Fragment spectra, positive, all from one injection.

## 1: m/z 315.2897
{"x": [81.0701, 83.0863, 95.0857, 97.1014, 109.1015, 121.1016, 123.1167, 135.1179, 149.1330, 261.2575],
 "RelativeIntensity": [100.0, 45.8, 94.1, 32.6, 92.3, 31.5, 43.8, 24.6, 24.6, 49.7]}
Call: Ion C19H39O3+, likely [M+H]+ of C19H38O3; structure open. (p = 0.93). Elutes at 309 s.
Peak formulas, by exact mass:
81.0701: C6H9+
83.0863: C6H11+
95.0857: C7H11+
97.1014: C7H13+
109.1015: C8H13+
121.1016: C9H13+
123.1167: C9H15+
135.1179: C10H15+
149.1330: C11H17+
261.2575: C19H33+

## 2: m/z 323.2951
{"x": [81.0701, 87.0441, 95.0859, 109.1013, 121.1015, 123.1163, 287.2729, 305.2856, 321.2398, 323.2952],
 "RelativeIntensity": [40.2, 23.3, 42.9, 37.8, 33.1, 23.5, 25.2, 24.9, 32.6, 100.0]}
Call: The ion is C21H39O2+. (p = 0.99). Elutes at 316 s.
Peak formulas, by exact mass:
81.0701: C6H9+
87.0441: C4H7O2+
95.0859: C7H11+
109.1013: C8H13+
121.1015: C9H13+
123.1163: C9H15+
323.2952: C21H39O2+ precursor

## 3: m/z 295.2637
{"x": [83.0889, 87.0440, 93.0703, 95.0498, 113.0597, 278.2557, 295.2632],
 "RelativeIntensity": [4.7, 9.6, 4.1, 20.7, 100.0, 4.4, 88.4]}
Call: The ion is C19H35O2+. (p = 0.99). Elutes at 325 s.
Peak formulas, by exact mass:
87.0440: C4H7O2+
93.0703: C7H9+
95.0498: C6H7O+
113.0597: C6H9O2+
295.2632: C19H35O2+ precursor

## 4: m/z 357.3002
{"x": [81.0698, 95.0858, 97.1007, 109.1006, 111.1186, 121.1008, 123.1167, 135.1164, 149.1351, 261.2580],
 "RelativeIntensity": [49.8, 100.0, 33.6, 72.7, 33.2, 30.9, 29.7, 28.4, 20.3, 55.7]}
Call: Ion C21H41O4+, likely [M+H]+ of C21H40O4; structure open. (p = 0.92). Elutes at 335 s.
Peak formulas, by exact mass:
81.0698: C6H9+
95.0858: C7H11+
97.1007: C7H13+
109.1006: C8H13+
121.1008: C9H13+
123.1167: C9H15+
135.1164: C10H15+
261.2580: C19H33+

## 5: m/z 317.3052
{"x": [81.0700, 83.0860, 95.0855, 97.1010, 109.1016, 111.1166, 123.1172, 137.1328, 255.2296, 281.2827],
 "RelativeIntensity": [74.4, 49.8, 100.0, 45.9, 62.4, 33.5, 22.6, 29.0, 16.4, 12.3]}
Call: Ion C19H41O3+, likely [M+H]+ of C19H40O3; structure open. (p = 0.98). Elutes at 335 s.
Peak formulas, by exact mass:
81.0700: C6H9+
83.0860: C6H11+
95.0855: C7H11+
97.1010: C7H13+
109.1016: C8H13+
111.1166: C8H15+
123.1172: C9H15+
137.1328: C10H17+

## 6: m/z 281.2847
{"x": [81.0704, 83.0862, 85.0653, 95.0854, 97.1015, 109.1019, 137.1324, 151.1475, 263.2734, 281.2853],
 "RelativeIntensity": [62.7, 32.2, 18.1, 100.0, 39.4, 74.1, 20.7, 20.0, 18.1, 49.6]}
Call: The ion is C19H37O+. (p = 1.00). Elutes at 338 s.
Peak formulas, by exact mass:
81.0704: C6H9+
83.0862: C6H11+
85.0653: C5H9O+
95.0854: C7H11+
97.1015: C7H13+
109.1019: C8H13+
137.1324: C10H17+
151.1475: C11H19+
263.2734: C19H35+
281.2853: C19H37O+ precursor

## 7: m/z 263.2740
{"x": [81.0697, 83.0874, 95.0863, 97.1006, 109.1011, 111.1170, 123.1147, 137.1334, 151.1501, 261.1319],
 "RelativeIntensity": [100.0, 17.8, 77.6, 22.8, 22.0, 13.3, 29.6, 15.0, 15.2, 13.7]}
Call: The ion is C19H35+. This ion alone may not settle the call. (p = 0.92). Elutes at 339 s.
Peak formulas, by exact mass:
81.0697: C6H9+
95.0863: C7H11+
97.1006: C7H13+
109.1011: C8H13+
111.1170: C8H15+
137.1334: C10H17+

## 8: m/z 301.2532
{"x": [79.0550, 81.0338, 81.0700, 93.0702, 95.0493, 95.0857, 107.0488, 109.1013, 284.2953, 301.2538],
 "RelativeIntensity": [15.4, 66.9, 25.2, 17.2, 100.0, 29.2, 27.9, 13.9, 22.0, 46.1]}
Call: The ion is C21H33O+. (p = 0.99). Elutes at 342 s.
Peak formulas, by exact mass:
79.0550: C6H7+
81.0338: C5H5O+
81.0700: C6H9+
93.0702: C7H9+
95.0493: C6H7O+
95.0857: C7H11+
107.0488: C7H7O+
109.1013: C8H13+
301.2538: C21H33O+ precursor

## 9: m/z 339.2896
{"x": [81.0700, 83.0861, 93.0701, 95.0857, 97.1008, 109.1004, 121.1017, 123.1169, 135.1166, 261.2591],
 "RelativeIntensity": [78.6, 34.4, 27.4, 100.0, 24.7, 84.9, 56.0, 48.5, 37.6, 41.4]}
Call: The ion is C21H39O3+. Class: Fatty Acyls. (p = 1.00). Elutes at 349 s.
Peak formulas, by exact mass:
81.0700: C6H9+
83.0861: C6H11+
93.0701: C7H9+
95.0857: C7H11+
97.1008: C7H13+
109.1004: C8H13+
121.1017: C9H13+
123.1169: C9H15+
135.1166: C10H15+
261.2591: C19H33+

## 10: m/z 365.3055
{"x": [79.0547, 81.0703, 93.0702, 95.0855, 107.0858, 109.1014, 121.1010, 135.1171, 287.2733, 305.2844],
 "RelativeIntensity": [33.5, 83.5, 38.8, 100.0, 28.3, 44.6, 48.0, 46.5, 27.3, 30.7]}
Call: The ion is C23H41O3+. (p = 1.00). Elutes at 354 s.
Peak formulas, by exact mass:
79.0547: C6H7+
81.0703: C6H9+
93.0702: C7H9+
95.0855: C7H11+
107.0858: C8H11+
109.1014: C8H13+
121.1010: C9H13+
135.1171: C10H15+
287.2733: C21H35+
305.2844: C21H37O+

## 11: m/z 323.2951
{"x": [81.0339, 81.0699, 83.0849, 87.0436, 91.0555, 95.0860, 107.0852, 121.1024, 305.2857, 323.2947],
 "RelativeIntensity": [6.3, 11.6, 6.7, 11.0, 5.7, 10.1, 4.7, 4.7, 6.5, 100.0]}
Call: The ion is C21H39O2+. (p = 1.00). Elutes at 354 s.
Peak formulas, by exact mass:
81.0339: C5H5O+
81.0699: C6H9+
83.0849: C6H11+
87.0436: C4H7O2+
95.0860: C7H11+
107.0852: C8H11+
323.2947: C21H39O2+ precursor

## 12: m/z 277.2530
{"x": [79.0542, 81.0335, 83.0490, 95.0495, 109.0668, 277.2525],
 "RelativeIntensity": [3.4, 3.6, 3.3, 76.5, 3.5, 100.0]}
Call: The ion is C19H33O+. (p = 0.99). Elutes at 361 s.
Peak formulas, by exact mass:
79.0542: C6H7+
81.0335: C5H5O+
83.0490: C5H7O+
95.0495: C6H7O+
277.2525: C19H33O+ precursor

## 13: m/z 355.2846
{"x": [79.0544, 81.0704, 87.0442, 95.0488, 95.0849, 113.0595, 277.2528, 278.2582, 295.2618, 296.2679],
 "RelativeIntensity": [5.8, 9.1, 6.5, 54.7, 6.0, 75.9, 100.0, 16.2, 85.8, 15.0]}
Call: Ion C21H39O4+, likely [M+H]+ of C21H38O4; structure open. (p = 0.97). Elutes at 366 s.
Chance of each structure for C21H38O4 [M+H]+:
Persenone B, CCCCCCCCCCCCCC=CC(=O)CC(O)COC(C)=O (0.33)
C=CCCCCCCCC(O)C1CC(OC(C)=O)C(CCCCC)O1 (0.03)
other (0.64)
Peak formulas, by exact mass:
79.0544: C6H7+
81.0704: C6H9+
87.0442: C4H7O2+
95.0488: C6H7O+
95.0849: C7H11+
113.0595: C6H9O2+
277.2528: C19H33O+

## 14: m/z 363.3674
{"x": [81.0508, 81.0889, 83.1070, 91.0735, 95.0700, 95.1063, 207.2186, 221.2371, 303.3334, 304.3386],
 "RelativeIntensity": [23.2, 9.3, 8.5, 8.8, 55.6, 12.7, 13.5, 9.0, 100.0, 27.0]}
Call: No confident match or formula. Elutes at 371 s.

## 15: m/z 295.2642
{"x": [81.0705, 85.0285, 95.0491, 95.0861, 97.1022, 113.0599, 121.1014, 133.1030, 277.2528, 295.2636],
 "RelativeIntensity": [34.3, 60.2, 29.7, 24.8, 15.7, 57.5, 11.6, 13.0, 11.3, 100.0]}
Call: The ion is C19H35O2+. (p = 1.00). Elutes at 374 s.
Peak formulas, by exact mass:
81.0705: C6H9+
85.0285: C4H5O2+
95.0491: C6H7O+
95.0861: C7H11+
97.1022: C7H13+
113.0599: C6H9O2+
121.1014: C9H13+
277.2528: C19H33O+
295.2636: C19H35O2+ precursor

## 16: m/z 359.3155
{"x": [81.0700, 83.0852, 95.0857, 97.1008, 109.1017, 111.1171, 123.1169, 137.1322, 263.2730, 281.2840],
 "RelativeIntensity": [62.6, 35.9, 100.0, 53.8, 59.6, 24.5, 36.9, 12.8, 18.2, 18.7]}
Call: Ion C21H43O4+, likely [M+H]+ of C21H42O4; structure open. Class: Fatty Acyls. (p = 1.00). Elutes at 377 s.
Chance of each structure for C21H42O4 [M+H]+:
CCCCCCCCCCCCCCCC(O)CC(O)COC(C)=O (in silico) (0.15)
other (0.85)
Peak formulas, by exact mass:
81.0700: C6H9+
83.0852: C6H11+
95.0857: C7H11+
97.1008: C7H13+
109.1017: C8H13+
111.1171: C8H15+
123.1169: C9H15+
137.1322: C10H17+
263.2730: C19H35+
281.2840: C19H37O+

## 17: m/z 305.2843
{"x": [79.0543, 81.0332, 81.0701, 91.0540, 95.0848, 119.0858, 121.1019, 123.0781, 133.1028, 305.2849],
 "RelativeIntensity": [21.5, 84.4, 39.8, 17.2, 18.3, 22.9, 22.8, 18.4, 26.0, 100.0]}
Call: The ion is C21H37O+. (p = 0.97). Elutes at 387 s.
Chance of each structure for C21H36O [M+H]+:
CCCCCCCCCCCC=CCCCCc1ccco1 (in silico) (0.07)
14-methylicos-4-en-1-yn-3-one, C#CC(=O)C=CCCCCCCCCC(C)CCCCCC (0.05)
9S,10R-Epoxy-1,3Z,6Z-heneicosatriene, C=CC=CCC=CCC1OC1CCCCCCCCCCC (0.04)
other (0.84)
Peak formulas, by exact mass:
79.0543: C6H7+
81.0332: C5H5O+
81.0701: C6H9+
91.0540: C7H7+
95.0848: C7H11+
119.0858: C9H11+
121.1019: C9H13+
305.2849: C21H37O+ precursor

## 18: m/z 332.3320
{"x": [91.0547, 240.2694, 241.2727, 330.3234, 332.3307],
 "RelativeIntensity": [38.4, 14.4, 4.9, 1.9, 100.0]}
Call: Benzyl-dimethyl-tetradecylammonium, CCCCCCCCCCCCCC[N+](C)(C)Cc1ccccc1 or a close isomer (C23H42N, [M]+). Class: Benzene and substituted derivatives. (p = 0.90). Elutes at 390 s.
Chance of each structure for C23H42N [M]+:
Benzyl-dimethyl-tetradecylammonium, CCCCCCCCCCCCCC[N+](C)(C)Cc1ccccc1 (0.90)
other (0.10)
Peak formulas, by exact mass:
91.0547: C7H7+
240.2694: C16H34N+
332.3307: C23H42N+ precursor

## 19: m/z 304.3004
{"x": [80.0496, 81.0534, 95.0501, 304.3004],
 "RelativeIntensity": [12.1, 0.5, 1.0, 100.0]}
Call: The ion is C21H38N+. Class: Pyridines and derivatives. (p = 1.00). Elutes at 405 s.
Peak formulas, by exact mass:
80.0496: C5H6N+
304.3004: C21H38N+ precursor

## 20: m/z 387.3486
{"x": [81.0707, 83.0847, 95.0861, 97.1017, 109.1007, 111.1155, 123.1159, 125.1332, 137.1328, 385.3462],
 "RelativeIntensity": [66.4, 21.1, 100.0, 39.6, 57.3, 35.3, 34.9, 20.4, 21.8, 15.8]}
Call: Ion C23H47O4+, likely [M+H]+ of C23H46O4; structure open. Class: Fatty Acyls. (p = 0.95). Elutes at 422 s.
Chance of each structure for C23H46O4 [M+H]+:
CCCCCCCCCCCCCCCCCC(O)CC(O)COC(C)=O (in silico) (0.19)
other (0.81)
Peak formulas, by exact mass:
81.0707: C6H9+
83.0847: C6H11+
95.0861: C7H11+
97.1017: C7H13+
109.1007: C8H13+
125.1332: C9H17+
137.1328: C10H17+

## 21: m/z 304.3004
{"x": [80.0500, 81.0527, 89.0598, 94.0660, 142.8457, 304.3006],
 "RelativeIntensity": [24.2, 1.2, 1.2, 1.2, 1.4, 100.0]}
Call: The ion is C21H38N+. Class: Pyridines and derivatives. (p = 1.00). Elutes at 438 s.
Peak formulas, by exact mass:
80.0500: C5H6N+
94.0660: C6H8N+
304.3006: C21H38N+ precursor

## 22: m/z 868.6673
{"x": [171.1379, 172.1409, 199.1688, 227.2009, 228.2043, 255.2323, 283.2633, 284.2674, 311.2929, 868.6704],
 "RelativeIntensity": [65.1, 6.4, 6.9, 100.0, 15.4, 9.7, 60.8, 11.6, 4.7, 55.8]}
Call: Not annotated. Elutes at 445 s.

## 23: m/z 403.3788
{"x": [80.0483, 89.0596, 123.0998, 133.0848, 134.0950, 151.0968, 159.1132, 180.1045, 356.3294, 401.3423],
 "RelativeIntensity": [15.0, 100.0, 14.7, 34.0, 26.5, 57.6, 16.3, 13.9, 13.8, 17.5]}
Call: Ion C24H51O4+, likely [M+H]+ of C24H50O4; structure open. Class: Organooxygen compounds. (p = 0.93). Elutes at 447 s.
Chance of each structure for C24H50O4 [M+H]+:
2-[2-(2-octadecoxyethoxy)ethoxy]ethanol, CCCCCCCCCCCCCCCCCCOCCOCCOCCO (0.38)
other (0.62)
Peak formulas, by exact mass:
151.0968: C6H15O4+

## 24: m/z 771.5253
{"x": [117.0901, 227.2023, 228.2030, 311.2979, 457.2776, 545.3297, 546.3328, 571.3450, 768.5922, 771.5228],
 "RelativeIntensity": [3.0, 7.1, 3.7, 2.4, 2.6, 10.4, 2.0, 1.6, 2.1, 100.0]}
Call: Not annotated. Elutes at 453 s.

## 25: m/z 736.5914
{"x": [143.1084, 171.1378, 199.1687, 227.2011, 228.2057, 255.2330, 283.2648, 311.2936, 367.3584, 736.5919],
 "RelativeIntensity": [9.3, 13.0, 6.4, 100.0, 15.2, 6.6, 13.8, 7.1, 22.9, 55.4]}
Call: Unassigned. Elutes at 466 s.

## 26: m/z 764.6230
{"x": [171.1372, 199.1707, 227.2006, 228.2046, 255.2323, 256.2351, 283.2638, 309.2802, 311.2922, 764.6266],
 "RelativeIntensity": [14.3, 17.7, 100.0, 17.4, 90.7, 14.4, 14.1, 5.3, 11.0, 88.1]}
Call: No annotation. Elutes at 495 s.

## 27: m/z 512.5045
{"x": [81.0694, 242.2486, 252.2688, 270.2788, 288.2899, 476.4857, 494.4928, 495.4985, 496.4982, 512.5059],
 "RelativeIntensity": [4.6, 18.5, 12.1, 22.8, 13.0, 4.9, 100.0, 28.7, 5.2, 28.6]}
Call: Ion C32H66NO3+, likely [M+H]+ of C32H65NO3; structure open. (p = 1.00). Elutes at 506 s.
Peak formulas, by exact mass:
81.0694: C6H9+
242.2486: C15H32NO+
252.2688: C17H34N+
270.2788: C17H36NO+
288.2899: C17H38NO2+
494.4928: C32H64NO2+
512.5059: C32H66NO3+ precursor

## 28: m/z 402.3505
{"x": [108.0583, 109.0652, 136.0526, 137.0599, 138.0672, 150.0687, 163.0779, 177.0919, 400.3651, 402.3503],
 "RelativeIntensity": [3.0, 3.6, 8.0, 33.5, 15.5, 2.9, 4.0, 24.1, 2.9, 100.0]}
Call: No annotation. Elutes at 511 s.

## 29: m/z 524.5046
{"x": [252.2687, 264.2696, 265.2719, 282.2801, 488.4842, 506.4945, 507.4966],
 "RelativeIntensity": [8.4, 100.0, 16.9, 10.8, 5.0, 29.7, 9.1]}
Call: Lipid: Cer 18:1;O2/15:0 (C33H65NO3, [M+H]+). Elutes at 511 s.
Peak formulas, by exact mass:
252.2687: C17H34N+
264.2696: C18H34N+
282.2801: C18H36NO+
488.4842: C33H62NO+
506.4945: C33H64NO2+

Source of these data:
Source: Homo sapiens
Instrument: maXis
Study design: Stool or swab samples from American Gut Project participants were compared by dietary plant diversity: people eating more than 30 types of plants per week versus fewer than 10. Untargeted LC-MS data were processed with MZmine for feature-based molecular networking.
Sample: method: maXis QTOF LC-MS; treatment: diet with fewer than 10 types of plants
Dataset: American Gut Project - Subset of High vs Low Plant Eaters - MZmine Processing for FBMN
MassIVE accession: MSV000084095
